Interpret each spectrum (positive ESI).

{"Spectrum": "F1", "Charge": "1+", "PrecursorMz": 156.0770, "peaks": [[58.066, 45, "C3H8N+ (C3H2N2O2 lost)"], [59.061, 33], [69.045, 240, "C3H5N2+ (C3H5NO2 lost)"], [70.066, 54, "C4H8N+ (C2H2N2O2 lost)"], [71.061, 39], [72.081, 67, "C4H10N+ (C2N2O2 lost)"], [81.045, 55, "C4H5N2+ (C2H5NO2 lost)"], [87.056, 65, "C3H7N2O+ (C3H3NO lost)"], [91.891, 63], [96.056, 36], [97.076, 95, "C5H9N2+ (CHNO2 lost)"], [98.048, 1000], [98.071, 30], [98.097, 35], [99.051, 62], [99.055, 36], [110.071, 600, "C5H8N3+ (CH2O2 lost)"], [111.075, 38], [111.092, 85], [112.087, 65, "C5H10N3+ (CO2 lost)"], [114.066, 42, "C4H8N3O+ (C2H2O lost)"], [114.103, 89], [138.066, 220, "C6H8N3O+ (H2O lost)"], [138.103, 83], [139.074, 826, "C6H9N3O+•"], [139.123, 36], [140.078, 33], [156.077, 43, "C6H10N3O2+ (precursor)"]]}
-> C6H10N3O2+; most likely C6H9N3O2 as [M+H]+. No structure assigned. Retention time: 7.7 min.

{"Spectrum": "F2", "Charge": "1+", "PrecursorMz": 166.1089, "peaks": [[67.029, 34], [83.024, 106], [83.061, 27], [107.061, 25], [122.071, 30], [124.051, 24], [124.087, 232, "C6H10N3+ (CH2N2 lost)"], [125.082, 1000, "C5H9N4+ (C2H3N lost)"], [126.086, 38], [148.087, 37], [149.082, 78, "C7H9N4+ (NH3 lost)"], [150.103, 30], [166.109, 140, "C7H12N5+ (precursor)"]]}
-> Ion formula C7H12N5+; adduct and structure open. Retention time: 7.7 min.

{"Spectrum": "F3", "Charge": "1+", "PrecursorMz": 137.0824, "peaks": [[54.034, 67, "C3H4N+ (C3H5N3 lost)"], [55.030, 344, "C2H3N2+ (C4H6N2 lost)"], [55.042, 320], [56.014, 40], [56.050, 758, "C3H6N+ (C3H3N3 lost)"], [57.045, 34], [59.061, 43, "C2H7N2+ (C4H2N2 lost)"], [68.050, 57, "C4H6N+ (C2H3N3 lost)"], [69.045, 131, "C3H5N2+ (C3H4N2 lost)"], [79.029, 66, "C4H3N2+ (C2H6N2 lost)"], [81.045, 74, "C4H5N2+ (C2H4N2 lost)"], [83.061, 132, "C4H7N2+ (C2H2N2 lost)"], [95.061, 265, "C5H7N2+ (CH2N2 lost)"], [96.056, 1000, "C4H6N3+ (C2H3N lost)"], [97.040, 51], [97.059, 45], [97.064, 47], [97.076, 137, "C5H9N2+ (CN2 lost)"], [98.048, 92], [98.071, 177, "C4H8N3+ (C2HN lost)"], [108.056, 51, "C5H6N3+ (CH3N lost)"], [109.076, 63], [110.071, 74, "C5H8N3+ (HCN lost)"], [111.055, 44], [120.056, 36], [121.076, 89], [122.071, 58], [137.082, 315, "C6H9N4+ (precursor)"]]}
-> Ion formula C6H9N4+; adduct and structure open. Retention time: 7.7 min.

{"Spectrum": "F4", "Charge": "1+", "PrecursorMz": 140.0820, "peaks": [[54.034, 23], [56.050, 45, "C3H6N+ (C3H4N2O lost)"], [57.021, 26], [57.045, 142, "C2H5N2+ (C4H5NO lost)"], [58.029, 630, "C2H4NO+ (C4H6N2 lost)"], [58.066, 23], [59.061, 45, "C2H7N2+ (C4H3NO lost)"], [71.061, 55, "C3H7N2+ (C3H3NO lost)"], [81.045, 118, "C4H5N2+ (C2H5NO lost)"], [82.065, 43, "C5H8N+ (CH2N2O lost)"], [95.060, 88, "C5H7N2+ (CH3NO lost)"], [97.076, 60, "C5H9N2+ (HNCO lost)"], [98.048, 156], [98.071, 1000, "C4H8N3+ (C2H2O lost)"], [99.055, 228, "C4H7N2O+ (C2H3N lost)"], [99.075, 59], [99.092, 44], [100.051, 26], [111.092, 31], [112.087, 23], [116.972, 62], [122.071, 417, "C6H8N3+ (H2O lost)"], [123.075, 40], [123.092, 68], [140.082, 327, "C6H10N3O+ (precursor)"]]}
-> C6H10N3O+; most likely C6H9N3O as [M+H]+. No structure assigned. Retention time: 7.7 min.

{"Spectrum": "F5", "Charge": "1+", "PrecursorMz": 467.4094, "peaks": [[55.055, 86, "C4H7+"], [57.070, 787, "C4H9+"], [58.074, 46], [67.055, 269, "C5H7+"], [69.070, 207, "C5H9+"], [71.086, 731, "C5H11+"], [81.070, 628, "C6H9+"], [83.086, 311, "C6H11+"], [85.101, 525, "C6H13+"], [89.060, 251], [95.086, 1000, "C7H11+"], [96.089, 87], [97.101, 140, "C7H13+"], [109.101, 419, "C8H13+"], [123.117, 155, "C9H15+"], [133.086, 113], [137.132, 50, "C10H17+"], [155.144, 106, "C10H19O+"], [183.175, 102, "C12H23O+"], [187.955, 48], [226.883, 49], [244.894, 54], [270.027, 57], [283.175, 121], [407.995, 48], [408.385, 51], [416.099, 60], [467.410, 510, "C29H55O4+ (precursor)"]]}
-> Best ion formula, uncertain: C29H55O4+. Retention time: 7.8 min.

{"Spectrum": "F6", "Charge": "1+", "PrecursorMz": 196.1194, "peaks": [[55.042, 86], [59.061, 56, "C2H7N2+"], [71.061, 185, "C3H7N2+"], [72.045, 72, "C3H6NO+"], [85.076, 68, "C4H9N2+"], [91.892, 78], [96.056, 91, "C4H6N3+"], [97.076, 80, "C5H9N2+ (C3H5N3O lost)"], [109.076, 60, "C6H9N2+ (C2H5N3O lost)"], [110.071, 204, "C5H8N3+ (C3H6N2O lost)"], [111.092, 78, "C6H11N2+ (C2H3N3O lost)"], [112.087, 66, "C5H10N3+ (C3H4N2O lost)"], [113.082, 1000, "C4H9N4+ (C4H5NO lost)"], [114.086, 69], [124.087, 55, "C6H10N3+ (C2H4N2O lost)"], [137.082, 681, "C6H9N4+ (C2H5NO lost)"], [138.086, 54], [138.103, 93, "C7H12N3+ (CH2N2O lost)"], [150.103, 48], [151.098, 283, "C7H11N4+ (CH3NO lost)"], [153.139, 46], [154.109, 597, "C6H12N5+ (C2H2O lost)"], [155.093, 822, "C6H11N4O+ (C2H3N lost)"], [156.097, 56], [161.082, 194, "C8H9N4+ (H2O + NH3 lost)"], [178.109, 502, "C8H12N5+ (H2O lost)"], [179.093, 629, "C8H11N4O+ (NH3 lost)"], [196.119, 344, "C8H14N5O+ (precursor)"]]}
-> Ion formula C8H14N5O+; adduct and structure open. Retention time: 7.8 min.

{"Spectrum": "F7", "Charge": "1+", "PrecursorMz": 429.3722, "peaks": [[57.070, 192, "C4H9+"], [67.055, 38], [69.070, 40, "C5H9+"], [71.086, 113, "C5H11+"], [83.086, 47, "C6H11+"], [85.101, 89, "C6H13+"], [95.086, 75, "C7H11+"], [135.165, 36], [149.096, 52, "C10H13O+"], [163.112, 242, "C11H15O+"], [164.083, 53], [165.091, 1000, "C10H13O2+"], [166.095, 127], [167.070, 60], [175.112, 72, "C12H15O+"], [176.140, 38], [177.091, 118, "C11H13O2+"], [179.107, 43, "C11H15O2+"], [191.107, 120, "C12H15O2+"], [205.123, 87, "C13H17O2+"], [215.143, 56, "C15H19O+"], [219.138, 50, "C14H19O2+"], [320.197, 35], [336.679, 38], [394.962, 32], [429.374, 188, "C29H49O2+ (precursor)"]]}
-> Ion formula C29H49O2+; adduct and structure open. Class: Prenol lipids. Retention time: 7.8 min.
Possible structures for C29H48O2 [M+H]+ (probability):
Cc1c(C)c2c(c(C)c1O)CCC(C)(C=CCC(C)CCCC(C)CCCC(C)C)O2 26%
other 74%

{"Spectrum": "F8", "Charge": "1+", "PrecursorMz": 138.1027, "peaks": [[54.034, 38], [55.030, 100, "C2H3N2+ (C5H9N lost)"], [55.042, 82], [56.014, 32], [56.050, 595, "C3H6N+ (C4H6N2 lost)"], [57.021, 42], [57.045, 124, "C2H5N2+ (C5H7N lost)"], [58.029, 233], [68.050, 25], [69.045, 45, "C3H5N2+ (C4H7N lost)"], [70.065, 26], [71.061, 39], [81.045, 174, "C4H5N2+ (C3H7N lost)"], [82.065, 23], [83.061, 45, "C4H7N2+ (C3H5N lost)"], [95.060, 64, "C5H7N2+ (C2H5N lost)"], [96.056, 192, "C4H6N3+ (C3H6 lost)"], [97.040, 38], [97.064, 35], [97.076, 131, "C5H9N2+ (C2H3N lost)"], [98.048, 338], [98.071, 1000, "C4H8N3+ (C3H4 lost)"], [99.055, 79], [111.092, 28], [116.972, 26], [121.076, 55, "C7H9N2+ (NH3 lost)"], [122.071, 403, "C6H8N3+ (CH4 lost)"], [138.103, 601, "C7H12N3+ (precursor)"]]}
-> Ion formula C7H12N3+; adduct and structure open. Retention time: 7.8 min.

{"Spectrum": "F9", "Charge": "1+", "PrecursorMz": 682.5984, "peaks": [[55.055, 148, "C4H7+"], [57.070, 747, "C4H9+"], [67.055, 321, "C5H7+"], [69.070, 276, "C5H9+"], [71.086, 704, "C5H11+"], [73.047, 87], [81.070, 817, "C6H9+"], [83.086, 275, "C6H11+"], [85.101, 449, "C6H13+"], [91.058, 92], [93.070, 84, "C7H9+"], [95.086, 1000, "C7H11+"], [96.089, 76], [97.101, 159, "C7H13+"], [107.086, 78, "C8H11+"], [109.101, 325, "C8H13+"], [121.101, 120, "C9H13+"], [135.117, 120, "C10H15+"], [137.133, 134, "C10H17+"], [155.143, 376, "C10H19O+"], [181.050, 73, "C9H9O4+"], [383.316, 604, "C23H43O4+"], [384.319, 162], [411.347, 263, "C25H47O4+"], [412.350, 74], [465.394, 144, "C29H53O4+"], [493.426, 304, "C31H57O4+"], [494.429, 97]]}
-> triacylglycerol; TG 38:1; C41H76O6; [M+NH4]+. Retention time: 7.8 min.

{"Spectrum": "F10", "Charge": "1+", "PrecursorMz": 178.1089, "peaks": [[56.014, 54], [59.061, 26], [68.050, 69, "C4H6N+"], [69.045, 35], [95.060, 274, "C5H7N2+ (C3H5N3 lost)"], [96.056, 97, "C4H6N3+ (C4H6N2 lost)"], [97.040, 84], [110.071, 61, "C5H8N3+ (C3H4N2 lost)"], [120.056, 68, "C6H6N3+ (C2H6N2 lost)"], [122.071, 43, "C6H8N3+ (C2H4N2 lost)"], [124.087, 34], [136.087, 70, "C7H10N3+ (CH2N2 lost)"], [137.082, 1000, "C6H9N4+ (C2H3N lost)"], [138.066, 26], [138.086, 48], [151.098, 23], [161.082, 164, "C8H9N4+ (NH3 lost)"], [178.109, 112, "C8H12N5+ (precursor)"]]}
-> Ion formula C8H12N5+; adduct and structure open. Retention time: 7.8 min.

{"Spectrum": "F11", "Charge": "1+", "PrecursorMz": 128.1184, "peaks": [[59.061, 115, "C2H7N2+ (C4H7N lost)"], [60.045, 64], [70.066, 250, "C4H8N+ (C2H6N2 lost)"], [83.061, 37], [84.081, 20], [85.076, 63, "C4H9N2+ (C2H5N lost)"], [111.092, 1000, "C6H11N2+ (NH3 lost)"], [112.095, 74], [128.118, 125, "C6H14N3+ (precursor)"]]}
-> Ion formula C6H14N3+; adduct and structure open. Retention time: 7.8 min.
Possible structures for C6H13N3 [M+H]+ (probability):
2-(2-methyl-4,5-dihydroimidazol-1-yl)ethanamine, CC1=NCCN1CCN 10%
other 90%

{"Spectrum": "F12", "Charge": "1+", "PrecursorMz": 202.1089, "peaks": [[68.050, 36], [79.029, 71, "C4H3N2+"], [80.037, 40], [81.045, 24], [93.045, 59, "C5H5N2+"], [95.060, 31], [119.061, 22], [120.056, 209, "C6H6N3+ (C4H6N2 lost)"], [121.064, 62], [122.072, 26], [124.087, 119, "C6H10N3+ (C4H2N2 lost)"], [128.143, 81], [134.071, 47, "C7H8N3+ (C3H4N2 lost)"], [161.082, 1000, "C8H9N4+ (C2H3N lost)"], [162.085, 66], [179.093, 180], [202.109, 192, "C10H12N5+ (precursor)"]]}
-> Ion formula C10H12N5+; adduct and structure open. Retention time: 7.9 min.

{"Spectrum": "F13", "Charge": "1+", "PrecursorMz": 190.1088, "peaks": [[66.034, 68, "C4H4N+"], [67.030, 617, "C3H3N2+"], [80.050, 295, "C5H6N+"], [81.045, 52, "C4H5N2+"], [83.061, 33], [85.040, 51], [91.892, 48], [95.061, 34], [107.061, 301, "C6H7N2+ (C3H5N3 lost)"], [108.056, 113, "C5H6N3+ (C4H6N2 lost)"], [108.068, 53], [109.040, 57], [109.076, 55, "C6H9N2+ (C3H3N3 lost)"], [110.071, 79, "C5H8N3+ (C4H4N2 lost)"], [122.071, 44, "C6H8N3+ (C3H4N2 lost)"], [124.087, 50, "C6H10N3+ (C3H2N2 lost)"], [132.056, 47, "C7H6N3+ (C2H6N2 lost)"], [148.087, 263, "C8H10N3+ (CH2N2 lost)"], [149.082, 1000, "C7H9N4+ (C2H3N lost)"], [150.085, 35], [150.091, 38], [150.103, 58, "C8H12N3+ (CN2 lost)"], [151.098, 42, "C7H11N4+ (C2HN lost)"], [163.098, 33], [167.007, 50], [173.082, 99, "C9H9N4+ (NH3 lost)"], [175.098, 35], [190.109, 216, "C9H12N5+ (precursor)"]]}
-> Ion formula C9H12N5+; adduct and structure open. Retention time: 7.9 min.

{"Spectrum": "F14", "Charge": "1+", "PrecursorMz": 572.4894, "peaks": [[57.034, 63, "C3H5O+"], [57.070, 664, "C4H9+"], [67.055, 161, "C5H7+"], [69.070, 47, "C5H9+"], [71.086, 512, "C5H11+"], [81.070, 447, "C6H9+"], [83.086, 74, "C6H11+"], [85.101, 318, "C6H13+"], [86.105, 26], [91.891, 46], [95.086, 545, "C7H11+"], [96.089, 40], [109.101, 151, "C8H13+"], [127.112, 157, "C8H15O+"], [135.117, 31], [137.133, 72, "C10H17+"], [155.143, 250, "C10H19O+"], [156.147, 39], [183.175, 44, "C12H23O+"], [323.295, 68, "C21H39O2+"], [355.285, 400, "C21H39O4+"], [356.288, 95], [383.296, 26], [383.316, 1000, "C23H43O4+"], [384.319, 204], [411.347, 186, "C25H47O4+"], [412.351, 79], [546.851, 32]]}
-> triacylglycerol; TG 30:0; C33H62O6; [M+NH4]+. Retention time: 7.9 min.

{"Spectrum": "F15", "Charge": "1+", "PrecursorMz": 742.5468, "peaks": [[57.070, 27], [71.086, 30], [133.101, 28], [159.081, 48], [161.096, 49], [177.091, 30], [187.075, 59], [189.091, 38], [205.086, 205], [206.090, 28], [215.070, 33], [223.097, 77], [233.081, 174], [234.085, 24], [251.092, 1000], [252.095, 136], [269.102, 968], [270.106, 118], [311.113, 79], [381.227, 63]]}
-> No confident match or formula. Retention time: 7.9 min.

{"Spectrum": "F16", "Charge": "1+", "PrecursorMz": 189.1137, "peaks": [[66.034, 111, "C4H4N+"], [67.030, 549, "C3H3N2+"], [68.050, 45, "C4H6N+"], [80.050, 419, "C5H6N+"], [81.045, 29], [83.061, 36], [85.040, 55], [91.893, 82], [107.061, 620, "C6H7N2+ (C4H6N2 lost)"], [108.056, 150, "C5H6N3+ (C5H7N lost)"], [108.064, 34], [108.068, 145, "C6H8N2+•"], [109.040, 50], [110.071, 23], [120.056, 35], [122.071, 55, "C6H8N3+ (C4H5N lost)"], [124.087, 105, "C6H10N3+ (C4H3N lost)"], [132.056, 48, "C7H6N3+ (C3H7N lost)"], [136.087, 26], [147.067, 36], [148.087, 738, "C8H10N3+ (C2H3N lost)"], [148.996, 49], [149.082, 1000, "C7H9N4+ (C3H4 lost)"], [150.090, 39], [165.077, 46], [167.007, 26], [173.083, 107, "C9H9N4+ (CH4 lost)"], [189.114, 338, "C10H13N4+ (precursor)"]]}
-> Best ion formula, uncertain: C10H13N4+. Retention time: 7.9 min.

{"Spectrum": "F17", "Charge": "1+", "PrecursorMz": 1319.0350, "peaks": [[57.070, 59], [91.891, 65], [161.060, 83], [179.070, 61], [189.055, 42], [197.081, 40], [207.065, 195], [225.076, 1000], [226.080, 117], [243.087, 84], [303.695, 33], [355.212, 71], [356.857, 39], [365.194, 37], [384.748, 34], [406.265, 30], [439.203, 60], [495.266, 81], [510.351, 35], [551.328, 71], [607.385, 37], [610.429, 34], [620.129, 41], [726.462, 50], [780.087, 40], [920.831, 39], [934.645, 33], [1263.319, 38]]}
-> Not annotated. Retention time: 7.9 min.

{"Spectrum": "F18", "Charge": "1+", "PrecursorMz": 708.6140, "peaks": [[55.055, 95, "C4H7+"], [57.070, 617, "C4H9+"], [67.055, 397, "C5H7+"], [69.070, 143, "C5H9+"], [71.086, 523, "C5H11+"], [79.055, 58, "C6H7+"], [81.070, 860, "C6H9+"], [82.074, 51], [83.086, 184, "C6H11+"], [85.101, 323, "C6H13+"], [93.070, 104, "C7H9+"], [95.086, 1000, "C7H11+"], [97.101, 103, "C7H13+"], [107.086, 87, "C8H11+"], [109.101, 403, "C8H13+"], [121.101, 67, "C9H13+"], [123.117, 146, "C9H15+"], [133.101, 81, "C10H13+"], [135.117, 59, "C10H15+"], [137.133, 90, "C10H17+"], [155.143, 158, "C10H19O+"], [183.174, 110, "C12H23O+"], [263.238, 63, "C18H31O+"], [411.347, 759, "C25H47O4+"], [412.350, 142], [491.410, 155, "C31H55O4+"], [495.267, 64], [519.440, 147, "C33H59O4+"]]}
-> Level 3: TG 40:2 | C43H78O6 | [M+NH4]+. Retention time: 8.0 min.

{"Spectrum": "F19", "Charge": "1+", "PrecursorMz": 219.1353, "peaks": [[59.061, 43, "C2H7N2+"], [68.050, 32], [69.045, 33], [95.061, 71, "C5H7N2+"], [98.071, 71, "C4H8N3+"], [107.949, 33], [109.076, 41, "C6H9N2+"], [110.071, 50, "C5H8N3+"], [118.110, 34], [122.071, 58, "C6H8N3+ (C4H7N3 lost)"], [124.087, 76, "C6H10N3+ (C4H5N3 lost)"], [136.087, 49, "C7H10N3+ (C3H5N3 lost)"], [137.082, 695, "C6H9N4+ (C4H6N2 lost)"], [138.067, 42], [138.086, 43], [151.098, 59, "C7H11N4+ (C3H4N2 lost)"], [161.083, 379, "C8H9N4+ (C2H6N2 lost)"], [168.209, 36], [178.109, 1000, "C8H12N5+ (C2H3N lost)"], [179.093, 524], [179.112, 93], [202.109, 188, "C10H12N5+ (NH3 lost)"], [219.136, 260, "C10H15N6+ (precursor)"]]}
-> Ion formula C10H15N6+; adduct and structure open. Retention time: 8.0 min.

{"Spectrum": "F20", "Charge": "1+", "PrecursorMz": 179.0929, "peaks": [[56.014, 80, "C2H2NO+"], [59.061, 36], [68.050, 58, "C4H6N+"], [69.045, 22], [81.045, 24], [95.061, 283, "C5H7N2+ (C3H4N2O lost)"], [96.056, 76, "C4H6N3+ (C4H5NO lost)"], [97.040, 100, "C4H5N2O+ (C4H6N2 lost)"], [97.076, 29], [99.056, 36], [110.072, 59, "C5H8N3+ (C3H3NO lost)"], [120.056, 66, "C6H6N3+ (C2H5NO lost)"], [122.071, 50, "C6H8N3+ (C2H3NO lost)"], [124.087, 32], [136.087, 40, "C7H10N3+ (HNCO lost)"], [137.082, 1000, "C6H9N4+ (C2H2O lost)"], [138.066, 32], [138.086, 75], [138.103, 39], [139.098, 26], [151.098, 20], [161.082, 135, "C8H9N4+ (H2O lost)"], [162.086, 29], [162.103, 22], [179.093, 177, "C8H11N4O+ (precursor)"]]}
-> Ion formula C8H11N4O+; adduct and structure open. Retention time: 8.1 min.

{"Spectrum": "F21", "Charge": "1+", "PrecursorMz": 598.5049, "peaks": [[55.055, 149, "C4H7+"], [57.070, 701, "C4H9+"], [67.055, 493, "C5H7+"], [69.070, 256, "C5H9+"], [71.086, 807, "C5H11+"], [79.055, 168, "C6H7+"], [81.070, 805, "C6H9+"], [83.086, 273, "C6H11+"], [85.101, 402, "C6H13+"], [93.070, 231, "C7H9+"], [95.086, 918, "C7H11+"], [97.101, 103, "C7H13+"], [107.086, 259, "C8H11+"], [109.101, 382, "C8H13+"], [135.117, 546, "C10H15+"], [137.133, 111, "C10H17+"], [155.143, 426, "C10H19O+"], [183.175, 191, "C12H23O+"], [299.222, 362, "C17H31O4+"], [327.254, 133, "C19H35O4+"], [353.269, 192, "C21H37O4+"], [381.300, 1000, "C23H41O4+"], [382.304, 333], [383.316, 340, "C23H43O4+"], [409.332, 712, "C25H45O4+"], [410.335, 175], [411.347, 983, "C25H47O4+"], [412.351, 214]]}
-> [M+NH4]+ of TG 32:1, C35H64O6 (rule-based lipid annotation). Retention time: 8.2 min.

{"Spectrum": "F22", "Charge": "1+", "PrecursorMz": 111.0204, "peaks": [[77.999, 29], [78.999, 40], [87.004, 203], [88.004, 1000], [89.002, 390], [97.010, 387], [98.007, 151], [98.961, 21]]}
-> Not annotated. Retention time: 8.2 min.

{"Spectrum": "F23", "Charge": "1+", "PrecursorMz": 656.5834, "peaks": [[57.070, 616, "C4H9+"], [67.055, 179, "C5H7+"], [69.070, 87, "C5H9+"], [71.086, 701, "C5H11+"], [81.070, 571, "C6H9+"], [83.086, 239, "C6H11+"], [85.101, 413, "C6H13+"], [95.086, 1000, "C7H11+"], [96.089, 99], [97.101, 180, "C7H13+"], [109.101, 385, "C8H13+"], [121.126, 65], [123.117, 83, "C9H15+"], [126.889, 61], [155.143, 266, "C10H19O+"], [155.863, 78], [292.361, 73], [383.315, 287, "C23H43O4+"], [406.980, 75], [411.347, 497, "C25H47O4+"], [412.350, 148], [439.379, 671, "C27H51O4+"], [440.382, 149], [467.409, 308, "C29H55O4+"], [468.414, 110]]}
-> Level 3: TG 36:0 | C39H74O6 | [M+NH4]+. Retention time: 8.4 min.

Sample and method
Sample origin: Mus musculus
MS platform: Q Exactive
This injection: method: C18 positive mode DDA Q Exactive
Project: Maternal Infant Mouse Antibiotics
